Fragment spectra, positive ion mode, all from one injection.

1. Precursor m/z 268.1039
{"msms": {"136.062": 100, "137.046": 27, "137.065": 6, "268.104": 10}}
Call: Adenosine, Nc1ncnc2c1ncn2C1OC(CO)C(O)C1O; C10H13N5O4, [M+H]+. No standard was run. Class: Purine nucleosides. Eluted at 21 s.
Peak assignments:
  268.104 = precursor
  137.046 = C5H5N4O+ (C5H9NO3 lost)
  136.062 = C5H6N5+ protonated adenine
Candidates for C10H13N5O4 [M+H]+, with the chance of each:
  Adenosine, Nc1ncnc2c1ncn2C1OC(CO)C(O)C1O: 0.92
  other: 0.08

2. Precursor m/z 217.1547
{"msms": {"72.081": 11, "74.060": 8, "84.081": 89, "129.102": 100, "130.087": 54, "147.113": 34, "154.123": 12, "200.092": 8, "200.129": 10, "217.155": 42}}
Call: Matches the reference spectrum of Lys-C4:0. Formula C10H20N2O3, ion [M+H]+, structure O=C(O)C(CCCCN)NC(=O)CCC. Alternative with the same formula: C4:0 N-Acyl Lysine (CCCC(=O)NCCCCC(N)C(=O)O). Eluted at 22 s.
Peak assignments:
  217.155 = precursor
  200.129 = C10H18NO3+ (NH3 lost)
  154.123 = C9H16NO+ (CH5NO2 lost)
  147.113 = C6H15N2O2+ (C4H6O lost)
  130.087 = C6H12NO2+ (C4H9NO lost)
  129.102 = C6H13N2O+ (C4H8O2 lost)
  84.081 = C5H10N+ (C5H11NO3 lost)
  74.060 = C3H8NO+ (C7H13NO2 lost)
  72.081 = C4H10N+ (C6H11NO3 lost)

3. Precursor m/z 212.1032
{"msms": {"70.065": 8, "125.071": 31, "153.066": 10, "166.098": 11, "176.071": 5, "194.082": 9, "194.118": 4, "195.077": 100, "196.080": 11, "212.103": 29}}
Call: Ion C9H14N3O3+, likely [M+H]+ of C9H13N3O3; structure open. Class: Carboxylic acids and derivatives. Eluted at 22 s.
Peak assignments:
  212.103 = precursor
  195.077 = C9H11N2O3+ (NH3 lost)
  166.098 = C8H12N3O+ (CH2O2 lost)
  153.066 = C7H9N2O2+ (C2H5NO lost)
  125.071 = C6H9N2O+ (C3H5NO2 lost)
  70.065 = C4H8N+ (C5H6N2O3 lost)

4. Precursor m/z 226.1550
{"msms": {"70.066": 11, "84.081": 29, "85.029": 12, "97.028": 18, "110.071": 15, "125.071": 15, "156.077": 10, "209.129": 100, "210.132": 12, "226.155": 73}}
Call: Composition C11H20N3O2+; not identified further. Class: Carboxylic acids and derivatives. Eluted at 22 s.
Peak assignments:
  226.155 = precursor
  209.129 = C11H17N2O2+ (NH3 lost)
  156.077 = C6H10N3O2+ (C5H10 lost)
  125.071 = C6H9N2O+ (C5H11NO lost)
  110.071 = C5H8N3+ (C6H12O2 lost)
  97.028 = C5H5O2+ (C6H15N3 lost)
  85.029 = C4H5O2+ (C7H15N3 lost)
  84.081 = C5H10N+ (C6H10N2O2 lost)
  70.066 = C4H8N+ (C7H12N2O2 lost)

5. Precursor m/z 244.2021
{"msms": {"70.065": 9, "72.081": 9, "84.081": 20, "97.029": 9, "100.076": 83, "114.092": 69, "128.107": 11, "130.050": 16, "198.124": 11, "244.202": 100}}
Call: Composition C12H26N3O2+; not identified further. Class: Carboxylic acids and derivatives. Eluted at 23 s.
Peak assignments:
  244.202 = precursor
  128.107 = C7H14NO+ (C5H12N2O lost)
  114.092 = C6H12NO+ (C6H14N2O lost)
  100.076 = C5H10NO+ (C7H16N2O lost)
  97.029 = C5H5O2+ (C7H21N3 lost)
  84.081 = C5H10N+ (C7H16N2O2 lost)
  72.081 = C4H10N+ (C8H16N2O2 lost)
  70.065 = C4H8N+ (C8H18N2O2 lost)

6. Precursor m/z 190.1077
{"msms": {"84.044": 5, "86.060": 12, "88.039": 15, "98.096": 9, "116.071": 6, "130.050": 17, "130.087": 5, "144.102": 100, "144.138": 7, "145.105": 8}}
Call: Composition C8H16NO4+; not identified further. Class: Carboxylic acids and derivatives. Eluted at 23 s.
Peak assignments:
  144.102 = C7H14NO2+ (CH2O2 lost)
  130.087 = C6H12NO2+ (C2H4O2 lost)
  130.050 = C5H8NO3+ (C3H8O lost)
  116.071 = C5H10NO2+ (C3H6O2 lost)
  98.096 = C6H12N+ (C2H4O4 lost)
  88.039 = C3H6NO2+ (C5H10O2 lost)
  86.060 = C4H8NO+ (C4H8O3 lost)
  84.044 = C4H6NO+ (C4H10O3 lost)

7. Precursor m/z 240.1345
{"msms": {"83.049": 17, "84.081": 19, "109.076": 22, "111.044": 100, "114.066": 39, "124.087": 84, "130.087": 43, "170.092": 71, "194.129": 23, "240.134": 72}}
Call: Ion C11H18N3O3+, likely [M+H]+ of C11H17N3O3; structure open. Class: Carboxylic acids and derivatives. Eluted at 23 s.
Peak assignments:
  240.134 = precursor
  194.129 = C10H16N3O+ (CH2O2 lost)
  170.092 = C7H12N3O2+ (C4H6O lost)
  130.087 = C6H12NO2+ (C5H6N2O lost)
  124.087 = C6H10N3+ (C5H8O3 lost)
  114.066 = C4H8N3O+ (C7H10O2 lost)
  111.044 = C6H7O2+ (C5H11N3O lost)
  109.076 = C6H9N2+ (C5H9NO3 lost)
  84.081 = C5H10N+ (C6H8N2O3 lost)
  83.049 = C5H7O+ (C6H11N3O2 lost)
Candidates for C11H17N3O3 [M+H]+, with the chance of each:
  CCCC(=O)NC(Cc1cncn1C)C(=O)O (in silico): 0.07
  CCCC(=O)NC(Cc1cn(C)cn1)C(=O)O (in silico): 0.04
  CCCC(=O)NC(C(=O)O)C(C)c1cnc[nH]1 (in silico): 0.03
  other: 0.86

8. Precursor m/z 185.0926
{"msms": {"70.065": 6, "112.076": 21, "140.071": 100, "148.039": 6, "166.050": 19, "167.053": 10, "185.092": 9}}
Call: Composition C8H13N2O3+; not identified further. Eluted at 24 s.
Peak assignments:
  185.092 = precursor
  140.071 = C7H10NO2+ (CH3NO lost)
  112.076 = C6H10NO+ (C2H3NO2 lost)
  70.065 = C4H8N+ (C4H5NO3 lost)

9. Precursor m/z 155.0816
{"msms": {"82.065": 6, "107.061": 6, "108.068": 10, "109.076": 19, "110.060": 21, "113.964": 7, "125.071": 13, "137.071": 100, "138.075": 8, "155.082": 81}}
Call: Ion C7H11N2O2+, likely [M+H]+ of C7H10N2O2; structure open. Eluted at 24 s.
Peak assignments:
  155.082 = precursor
  137.071 = C7H9N2O+ (H2O lost)
  125.071 = C6H9N2O+ (CH2O lost)
  110.060 = C6H8NO+ (CH3NO lost)
  109.076 = C6H9N2+ (CH2O2 lost)
  107.061 = C6H7N2+ (CH4O2 lost)
  82.065 = C5H8N+ (C2H3NO2 lost)

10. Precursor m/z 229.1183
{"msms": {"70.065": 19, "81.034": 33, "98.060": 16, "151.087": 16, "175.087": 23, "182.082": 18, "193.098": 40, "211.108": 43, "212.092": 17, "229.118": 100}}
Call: Composition C10H17N2O4+; not identified further. Eluted at 24 s.
Peak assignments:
  229.118 = precursor
  212.092 = C10H14NO4+ (NH3 lost)
  211.108 = C10H15N2O3+ (H2O lost)
  193.098 = C10H13N2O2+ (2 H2O lost)
  182.082 = C9H12NO3+ (CH5NO lost)
  175.087 = C10H11N2O+ (3 H2O lost)
  151.087 = C8H11N2O+ (C2H6O3 lost)
  98.060 = C5H8NO+ (C5H9NO3 lost)
  81.034 = C5H5O+ (C5H12N2O3 lost)
  70.065 = C4H8N+ (C6H9NO4 lost)

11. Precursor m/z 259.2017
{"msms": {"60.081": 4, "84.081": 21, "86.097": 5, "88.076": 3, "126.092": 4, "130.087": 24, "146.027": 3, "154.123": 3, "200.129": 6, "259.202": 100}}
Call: Composition C13H27N2O3+; not identified further. Class: Carboxylic acids and derivatives. Eluted at 25 s.
Peak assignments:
  259.202 = precursor
  200.129 = C10H18NO3+ (C3H9N lost)
  154.123 = C9H16NO+ (C4H11NO2 lost)
  130.087 = C6H12NO2+ (C7H15NO lost)
  126.092 = C7H12NO+ (C6H15NO2 lost)
  88.076 = C4H10NO+ (C9H17NO2 lost)
  86.097 = C5H12N+ (C8H15NO3 lost)
  84.081 = C5H10N+ (C8H17NO3 lost)
  60.081 = C3H10N+ (C10H17NO3 lost)

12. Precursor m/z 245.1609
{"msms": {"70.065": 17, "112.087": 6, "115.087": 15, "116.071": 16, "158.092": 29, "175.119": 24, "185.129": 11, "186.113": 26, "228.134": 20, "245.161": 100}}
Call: C10H20N4O3, seen as [M+H]+. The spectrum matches C4:0 N-Acyl Arginine, CCCC(=O)NC(CCCN=C(N)N)C(=O)O (MSI level 2). No standard was run, so an isomer is possible. Eluted at 26 s.
Peak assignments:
  245.161 = precursor
  228.134 = C10H18N3O3+ (NH3 lost)
  186.113 = C9H16NO3+ (*CCCC(NC(=O)CCC)C(=O)O)
  185.129 = C9H17N2O2+ (CH4N2O lost)
  175.119 = C6H15N4O2+ (*NC(CCCN=C(N)N)C(=O)O)
  158.092 = C6H12N3O2+ (*C(CCCN=C(N)N)C(=O)O)
  116.071 = C5H10NO2+ (C5H11N3O lost)
  115.087 = C5H11N2O+ (C5H10N2O2 lost)
  112.087 = C5H10N3+ (C5H11NO3 lost)
  70.065 = C4H8N+ (C6H13N3O3 lost)

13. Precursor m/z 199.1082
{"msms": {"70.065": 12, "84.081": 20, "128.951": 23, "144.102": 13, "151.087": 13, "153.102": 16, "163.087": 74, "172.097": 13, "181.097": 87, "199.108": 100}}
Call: Ion C9H15N2O3+, likely [M+H]+ of C9H14N2O3; structure open. Eluted at 26 s.
Peak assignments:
  199.108 = precursor
  181.097 = C9H13N2O2+ (H2O lost)
  172.097 = C8H14NO3+ (HCN lost)
  163.087 = C9H11N2O+ (2 H2O lost)
  153.102 = C8H13N2O+ (CH2O2 lost)
  151.087 = C8H11N2O+ (CH4O2 lost)
  144.102 = C7H14NO2+ (C2HNO lost)
  84.081 = C5H10N+ (C4H5NO3 lost)
  70.065 = C4H8N+ (C5H7NO3 lost)
Candidates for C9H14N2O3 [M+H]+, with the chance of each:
  2-Methyl-3-(2',3',4'-trihydroxybutyl)pyrazine, Cc1nccnc1CC(O)C(O)CO: 0.08
  4-(6-methylpyrazin-2-yl)butane-1,2,3-triol, Cc1cncc(CC(O)C(O)CO)n1: 0.04
  other: 0.88

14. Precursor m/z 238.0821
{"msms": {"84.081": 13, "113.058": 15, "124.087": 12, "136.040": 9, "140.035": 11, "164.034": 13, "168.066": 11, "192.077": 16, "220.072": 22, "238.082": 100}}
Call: Best ion formula, uncertain: C10H12N3O4+. Eluted at 26 s.
Peak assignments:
  238.082 = precursor
  220.072 = C10H10N3O3+ (H2O lost)
  192.077 = C9H10N3O2+ (CH2O2 lost)
  168.066 = C8H10NO3+ (C2H2N2O lost)
  164.034 = C8H6NO3+ (C2H6N2O lost)
  140.035 = C6H6NO3+ (C4H6N2O lost)
  136.040 = C7H6NO2+ (C3H6N2O2 lost)
  124.087 = C6H10N3+ (C4H2O4 lost)

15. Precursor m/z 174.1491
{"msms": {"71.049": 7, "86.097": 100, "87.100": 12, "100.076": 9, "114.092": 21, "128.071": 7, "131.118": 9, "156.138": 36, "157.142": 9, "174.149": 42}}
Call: Composition C9H20NO2+; not identified further. Eluted at 27 s.
Peak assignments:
  174.149 = precursor
  156.138 = C9H18NO+ (H2O lost)
  114.092 = C6H12NO+ (C3H8O lost)
  100.076 = C5H10NO+ (C4H10O lost)
  86.097 = C5H12N+ (C4H8O2 lost)
  71.049 = C4H7O+ (C5H13NO lost)

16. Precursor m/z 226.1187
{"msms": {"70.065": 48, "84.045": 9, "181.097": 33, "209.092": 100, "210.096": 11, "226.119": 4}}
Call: Composition C10H16N3O3+; not identified further. Class: Carboxylic acids and derivatives. Eluted at 28 s.
Peak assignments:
  226.119 = precursor
  209.092 = C10H13N2O3+ (NH3 lost)
  181.097 = C9H13N2O2+ (CH3NO lost)
  84.045 = C4H6NO+ (C6H10N2O2 lost)
  70.065 = C4H8N+ (C6H8N2O3 lost)

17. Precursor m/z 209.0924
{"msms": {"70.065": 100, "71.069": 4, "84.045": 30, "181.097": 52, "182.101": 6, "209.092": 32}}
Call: Composition C10H13N2O3+; not identified further. Class: Carboxylic acids and derivatives. Eluted at 28 s.
Peak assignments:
  209.092 = precursor
  181.097 = C9H13N2O2+ (CO lost)
  84.045 = C4H6NO+ (C6H7NO2 lost)
  70.065 = C4H8N+ (C6H5NO3 lost)

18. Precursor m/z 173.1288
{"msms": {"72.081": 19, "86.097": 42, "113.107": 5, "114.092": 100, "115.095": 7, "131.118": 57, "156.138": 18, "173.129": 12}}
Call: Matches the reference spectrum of N-(4-acetamidobutyl)acetamide. Formula C8H16N2O2, ion [M+H]+, structure CC(=O)NCCCCNC(C)=O. Eluted at 28 s.
Peak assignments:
  173.129 = precursor
  131.118 = C6H15N2O+ (C2H2O lost)
  114.092 = C6H12NO+ (*CCCCNC(C)=O)
  113.107 = C6H13N2+ (C2H4O2 lost)
  86.097 = C5H12N+ (C3H5NO2 lost)
  72.081 = C4H10N+ (C4H7NO2 lost)

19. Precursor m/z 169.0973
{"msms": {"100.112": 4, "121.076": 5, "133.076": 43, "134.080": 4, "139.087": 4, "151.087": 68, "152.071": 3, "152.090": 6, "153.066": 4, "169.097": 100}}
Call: Ion C8H13N2O2+, likely [M+H]+ of C8H12N2O2; structure open. Eluted at 31 s.
Peak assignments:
  169.097 = precursor
  153.066 = C7H9N2O2+ (CH4 lost)
  152.071 = C8H10NO2+ (NH3 lost)
  151.087 = C8H11N2O+ (H2O lost)
  139.087 = C7H11N2O+ (CH2O lost)
  133.076 = C8H9N2+ (2 H2O lost)
  121.076 = C7H9N2+ (CH4O2 lost)
Candidates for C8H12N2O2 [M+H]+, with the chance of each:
  2-[5-(2-hydroxyethyl)pyrazin-2-yl]ethanol, OCCc1cnc(CCO)cn1: 0.30
  2-[3-(2-hydroxyethyl)pyrazin-2-yl]ethanol, OCCc1nccnc1CCO: 0.11
  other: 0.59

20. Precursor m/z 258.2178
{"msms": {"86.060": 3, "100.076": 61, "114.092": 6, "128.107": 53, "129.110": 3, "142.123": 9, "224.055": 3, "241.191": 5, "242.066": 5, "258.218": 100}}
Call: Ion C13H28N3O2+, likely [M+H]+ of C13H27N3O2; structure open. Eluted at 32 s.
Peak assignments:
  258.218 = precursor
  241.191 = C13H25N2O2+ (NH3 lost)
  142.123 = C8H16NO+ (C5H12N2O lost)
  128.107 = C7H14NO+ (C6H14N2O lost)
  114.092 = C6H12NO+ (C7H16N2O lost)
  100.076 = C5H10NO+ (C8H18N2O lost)
  86.060 = C4H8NO+ (C9H20N2O lost)
Candidates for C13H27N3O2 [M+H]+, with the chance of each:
  CCCC(=O)NCCCCNCCCNC(C)=O (in silico): 0.12
  CCCC(=O)NCCCNCCCCNC(C)=O (in silico): 0.05
  other: 0.83

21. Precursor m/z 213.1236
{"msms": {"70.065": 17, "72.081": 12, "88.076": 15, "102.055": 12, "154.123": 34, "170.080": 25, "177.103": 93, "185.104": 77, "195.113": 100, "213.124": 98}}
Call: Ion C10H17N2O3+, likely [M+H]+ of C10H16N2O3; structure open. Eluted at 33 s.
Peak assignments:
  213.124 = precursor
  195.113 = C10H15N2O2+ (H2O lost)
  177.103 = C10H13N2O+ (2 H2O lost)
  154.123 = C9H16NO+ (CHNO2 lost)
  102.055 = C4H8NO2+ (C6H9NO lost)
  88.076 = C4H10NO+ (C6H7NO2 lost)
  72.081 = C4H10N+ (C6H7NO3 lost)
  70.065 = C4H8N+ (C6H9NO3 lost)
Candidates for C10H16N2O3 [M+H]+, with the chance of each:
  OCCc1cnc(CCO)c(CCO)n1 (in silico): 0.16
  other: 0.84

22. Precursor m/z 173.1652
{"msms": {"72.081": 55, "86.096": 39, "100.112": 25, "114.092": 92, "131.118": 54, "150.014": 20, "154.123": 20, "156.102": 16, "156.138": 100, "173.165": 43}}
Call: Ion C9H21N2O+, likely [M+H]+ of C9H20N2O; structure open. Eluted at 34 s.
Peak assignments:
  173.165 = precursor
  156.138 = C9H18NO+ (NH3 lost)
  131.118 = C6H15N2O+ (C3H6 lost)
  114.092 = C6H12NO+ (C3H9N lost)
  100.112 = C6H14N+ (C3H7NO lost)
  86.096 = C5H12N+ (C4H9NO lost)
  72.081 = C4H10N+ (C5H11NO lost)

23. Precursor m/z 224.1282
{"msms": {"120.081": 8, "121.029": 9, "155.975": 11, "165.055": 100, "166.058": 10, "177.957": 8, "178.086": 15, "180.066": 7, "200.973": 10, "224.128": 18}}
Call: Composition C12H18NO3+; not identified further. Eluted at 38 s.
Peak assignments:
  224.128 = precursor
  180.066 = C9H10NO3+ (C3H8 lost)
  178.086 = C10H12NO2+ (C2H6O lost)
  165.055 = C9H9O3+ (C3H9N lost)
  121.029 = C7H5O2+ (C5H13NO lost)
  120.081 = C8H10N+ (C4H8O3 lost)

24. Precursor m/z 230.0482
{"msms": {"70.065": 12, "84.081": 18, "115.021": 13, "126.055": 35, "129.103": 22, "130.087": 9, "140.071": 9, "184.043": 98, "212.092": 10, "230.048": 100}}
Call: Composition C9H12NO4S+; not identified further. Class: Carboxylic acids and derivatives. Eluted at 39 s.
Peak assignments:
  230.048 = precursor
  184.043 = C8H10NO2S+ (CH2O2 lost)
  140.071 = C7H10NO2+ (C2H2O2S lost)
  130.087 = C6H12NO2+ (C3O2S lost)
  126.055 = C6H8NO2+ (C3H4O2S lost)
  115.021 = C5H7OS+ (C4H5NO3 lost)
  84.081 = C5H10N+ (C4H2O4S lost)
  70.065 = C4H8N+ (C5H4O4S lost)

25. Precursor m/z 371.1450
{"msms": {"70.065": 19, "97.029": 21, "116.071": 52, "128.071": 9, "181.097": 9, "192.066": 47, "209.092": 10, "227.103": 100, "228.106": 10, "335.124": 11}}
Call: Composition C16H23N2O8+; not identified further. Eluted at 39 s.
Peak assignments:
  335.124 = C16H19N2O6+ (2 H2O lost)
  227.103 = C10H15N2O4+ (C6H8O4 lost)
  209.092 = C10H13N2O3+ (C6H10O5 lost)
  192.066 = C10H10NO3+ (C6H13NO5 lost)
  181.097 = C9H13N2O2+ (C7H10O6 lost)
  128.071 = C6H10NO2+
  116.071 = C5H10NO2+
  97.029 = C5H5O2+
  70.065 = C4H8N+

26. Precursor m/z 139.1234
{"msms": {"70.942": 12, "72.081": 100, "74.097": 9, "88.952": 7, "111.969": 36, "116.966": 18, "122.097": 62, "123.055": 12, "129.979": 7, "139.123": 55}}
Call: Ion C8H15N2+, likely [M+H]+ of C8H14N2; structure open. Eluted at 40 s.
Peak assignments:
  139.123 = precursor
  122.097 = C8H12N+ (NH3 lost)
  74.097 = C4H12N+ (C4H3N lost)
  72.081 = C4H10N+ (C4H5N lost)
Candidates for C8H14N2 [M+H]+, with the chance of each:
  4-pyrrol-1-ylbutan-1-amine, NCCCCn1cccc1: 0.41
  other: 0.59

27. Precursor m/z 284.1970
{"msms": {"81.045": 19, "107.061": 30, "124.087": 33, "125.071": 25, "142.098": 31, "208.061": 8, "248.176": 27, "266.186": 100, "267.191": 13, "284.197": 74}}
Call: Ion C14H26N3O3+, likely [M+H]+ of C14H25N3O3; structure open. Eluted at 42 s.
Peak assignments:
  284.197 = precursor
  266.186 = C14H24N3O2+ (H2O lost)
  248.176 = C14H22N3O+ (2 H2O lost)
  142.098 = C6H12N3O+ (C8H14O2 lost)
  125.071 = C6H9N2O+ (C8H17NO2 lost)
  124.087 = C6H10N3+ (C8H16O3 lost)
  107.061 = C6H7N2+ (C8H19NO3 lost)
  81.045 = C4H5N2+
Candidates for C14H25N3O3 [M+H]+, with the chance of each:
  CCCCCC(O)CC(=O)NC(CO)Cc1cnc[nH]1 (in silico): 0.07
  CCC(O)CCCCC(=O)NC(CO)Cc1cnc[nH]1 (in silico): 0.03
  O=C(CCCCCCCO)NC(CO)Cc1cnc[nH]1 (in silico): 0.03
  other: 0.87

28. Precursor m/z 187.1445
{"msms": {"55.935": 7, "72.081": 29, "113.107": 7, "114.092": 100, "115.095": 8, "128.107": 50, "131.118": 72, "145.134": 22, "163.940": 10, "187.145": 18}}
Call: Ion C9H19N2O2+, likely [M+H]+ of C9H18N2O2; structure open. Class: Carboxylic acids and derivatives. Eluted at 44 s.
Peak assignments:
  187.145 = precursor
  145.134 = C7H17N2O+ (C2H2O lost)
  131.118 = C6H15N2O+ (C3H4O lost)
  128.107 = C7H14NO+ (C2H5NO lost)
  114.092 = C6H12NO+ (C3H7NO lost)
  113.107 = C6H13N2+ (C3H6O2 lost)
  72.081 = C4H10N+ (C5H9NO2 lost)
Candidates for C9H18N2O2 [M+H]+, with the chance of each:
  N-(4-acetamidobutyl)propanamide, CCC(=O)NCCCCNC(C)=O (in silico): 0.23
  other: 0.77

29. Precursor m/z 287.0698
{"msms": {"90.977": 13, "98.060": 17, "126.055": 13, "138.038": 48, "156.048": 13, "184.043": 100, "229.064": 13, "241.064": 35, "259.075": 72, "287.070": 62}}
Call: Ion C11H15N2O5S+, likely [M+H]+ of C11H14N2O5S; structure open. Eluted at 44 s.
Peak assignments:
  287.070 = precursor
  259.075 = C10H15N2O4S+ (CO lost)
  241.064 = C10H13N2O3S+ (CH2O2 lost)
  229.064 = C9H13N2O3S+ (C2H2O2 lost)
  184.043 = C8H10NO2S+ (C3H5NO3 lost)
  156.048 = C7H10NOS+ (C4H5NO4 lost)
  138.038 = C7H8NS+ (C4H7NO5 lost)
  126.055 = C6H8NO2+ (C5H7NO3S lost)
  98.060 = C5H8NO+ (C6H7NO4S lost)

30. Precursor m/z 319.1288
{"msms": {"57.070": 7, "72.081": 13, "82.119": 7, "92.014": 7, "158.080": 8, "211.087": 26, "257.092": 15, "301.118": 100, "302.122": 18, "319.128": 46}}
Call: Best ion formula, uncertain: C16H19N2O5+. Eluted at 45 s.
Peak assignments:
  319.128 = precursor
  301.118 = C16H17N2O4+ (H2O lost)
  257.092 = C14H13N2O3+ (C2H6O2 lost)
  211.087 = C13H11N2O+ (C3H8O4 lost)
  158.080 = C7H12NO3+ (C9H7NO2 lost)
  72.081 = C4H10N+
  57.070 = C4H9+
Candidates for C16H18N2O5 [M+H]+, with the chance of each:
  OCc1cc2c([nH]c3ccccc32)c(C(O)C(O)C(O)CO)n1: 0.05
  1-(1H-perimidin-2-yl)pentane-1,2,3,4,5-pentol, OCC(O)C(O)C(O)C(O)C1=Nc2cccc3cccc(c23)N1: 0.05
  other: 0.90

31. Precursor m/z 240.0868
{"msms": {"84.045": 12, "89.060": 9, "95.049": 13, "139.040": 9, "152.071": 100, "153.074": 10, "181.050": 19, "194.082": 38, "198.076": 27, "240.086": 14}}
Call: Formula C11H13NO5, ion [M+H]+. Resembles N-Acetyl-3-hydroxy-L-tyrosine (CC(=O)NC(Cc1ccc(O)c(O)c1)C(=O)O) but not peak for peak; possibly an isomer. Eluted at 46 s.
Peak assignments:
  240.086 = precursor
  198.076 = C9H12NO4+ (C2H2O lost)
  194.082 = C10H12NO3+ (CH2O2 lost)
  181.050 = C9H9O4+ (C2H5NO lost)
  152.071 = C8H10NO2+ (C3H4O3 lost)
  139.040 = C7H7O3+ (C4H7NO2 lost)
  84.045 = C4H6NO+ (C7H8O4 lost)

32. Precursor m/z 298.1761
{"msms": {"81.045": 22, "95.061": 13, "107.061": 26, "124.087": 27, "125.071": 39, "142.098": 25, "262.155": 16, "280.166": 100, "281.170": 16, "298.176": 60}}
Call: Ion C14H24N3O4+, likely [M+H]+ of C14H23N3O4; structure open. Eluted at 48 s.
Peak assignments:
  298.176 = precursor
  280.166 = C14H22N3O3+ (H2O lost)
  262.155 = C14H20N3O2+ (2 H2O lost)
  142.098 = C6H12N3O+ (C8H12O3 lost)
  125.071 = C6H9N2O+ (C8H15NO3 lost)
  124.087 = C6H10N3+ (C8H14O4 lost)
  107.061 = C6H7N2+ (C8H17NO4 lost)
  95.061 = C5H7N2+
  81.045 = C4H5N2+
Candidates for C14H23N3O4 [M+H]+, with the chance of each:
  O=C(O)CCCCCCC(=O)NC(CO)Cc1cnc[nH]1 (in silico): 0.20
  other: 0.80

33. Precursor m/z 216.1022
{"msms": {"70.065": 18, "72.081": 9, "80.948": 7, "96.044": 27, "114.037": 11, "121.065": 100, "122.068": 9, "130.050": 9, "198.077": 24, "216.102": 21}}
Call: Composition C13H14NO2+; not identified further. Eluted at 50 s.
Peak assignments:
  216.102 = precursor
  121.065 = C8H9O+ (C5H5NO lost)
  96.044 = C5H6NO+ (C8H8O lost)
  70.065 = C4H8N+ (C9H6O2 lost)

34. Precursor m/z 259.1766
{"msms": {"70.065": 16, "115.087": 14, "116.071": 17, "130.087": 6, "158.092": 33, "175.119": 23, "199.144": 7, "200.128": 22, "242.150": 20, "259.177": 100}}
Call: Level 3: C11H22N4O3 | [M+H]+ | Arg-C5:0 or isomer | CCCCC(=O)NC(CCCNC(=N)N)C(=O)O. Eluted at 52 s.
Peak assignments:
  259.177 = precursor
  242.150 = C11H20N3O3+ (NH3 lost)
  200.128 = C10H18NO3+ (CH5N3 lost)
  199.144 = C10H19N2O2+ (CH4N2O lost)
  175.119 = C6H15N4O2+ (C5H8O lost)
  158.092 = C6H12N3O2+ (C5H11NO lost)
  116.071 = C5H10NO2+ (C6H13N3O lost)
  115.087 = C5H11N2O+ (C6H12N2O2 lost)
  70.065 = C4H8N+ (C7H15N3O3 lost)

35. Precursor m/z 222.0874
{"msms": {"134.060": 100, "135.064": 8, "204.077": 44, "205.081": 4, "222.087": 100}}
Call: Composition C10H12N3O3+; not identified further. Eluted at 58 s.
Peak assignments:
  222.087 = precursor
  204.077 = C10H10N3O2+ (H2O lost)
  134.060 = C8H8NO+ (C2H4N2O2 lost)
Candidates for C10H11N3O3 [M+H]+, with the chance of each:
  phorbatopsin B, NC1=NC(=O)C(C(O)c2ccc(O)cc2)N1: 0.17
  CN1C(=Cc2ccc(CO)o2)C(=O)N=C1N (in silico): 0.03
  other: 0.80

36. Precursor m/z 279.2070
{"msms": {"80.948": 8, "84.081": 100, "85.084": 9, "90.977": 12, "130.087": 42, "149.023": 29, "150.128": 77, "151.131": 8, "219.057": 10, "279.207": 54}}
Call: Composition C16H27N2O2+; not identified further. Class: Carboxylic acids and derivatives. Eluted at 60 s.
Peak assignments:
  279.207 = precursor
  150.128 = C10H16N+ (C6H11NO2 lost)
  130.087 = C6H12NO2+ (C10H15N lost)
  84.081 = C5H10N+ (C11H17NO2 lost)

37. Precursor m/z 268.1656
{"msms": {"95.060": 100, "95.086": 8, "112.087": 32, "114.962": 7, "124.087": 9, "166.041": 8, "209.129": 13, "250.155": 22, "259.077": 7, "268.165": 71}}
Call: Ion C13H22N3O3+, likely [M+H]+ of C13H21N3O3; structure open. Class: Fatty Acyls. Eluted at 78 s.
Peak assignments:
  268.165 = precursor
  250.155 = C13H20N3O2+ (H2O lost)
  209.129 = C11H17N2O2+ (C2H5NO lost)
  124.087 = C6H10N3+ (C7H12O3 lost)
  112.087 = C5H10N3+ (C8H12O3 lost)
  95.086 = C7H11+ (C6H11N3O3 lost)
  95.060 = C5H7N2+ (C8H15NO3 lost)
Candidates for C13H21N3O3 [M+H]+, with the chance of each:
  O=C(O)CCCCCCC(=O)NCCc1cnc[nH]1 (in silico): 0.18
  other: 0.82

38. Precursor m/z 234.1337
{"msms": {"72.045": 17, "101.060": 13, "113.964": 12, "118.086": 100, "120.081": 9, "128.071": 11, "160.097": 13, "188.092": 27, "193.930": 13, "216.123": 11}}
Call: Ion C10H20NO5+, likely [M+H]+ of C10H19NO5; structure open. Class: Carboxylic acids and derivatives. Eluted at 88 s.
Peak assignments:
  216.123 = C10H18NO4+ (H2O lost)
  188.092 = C8H14NO4+ (C2H6O lost)
  160.097 = C7H14NO3+ (C3H6O2 lost)
  128.071 = C6H10NO2+ (C4H10O3 lost)
  120.081 = C8H10N+ (C2H10O5 lost)
  118.086 = C5H12NO2+ (C5H8O3 lost)
  101.060 = C5H9O2+ (C5H11NO3 lost)
  72.045 = C3H6NO+ (C7H14O4 lost)
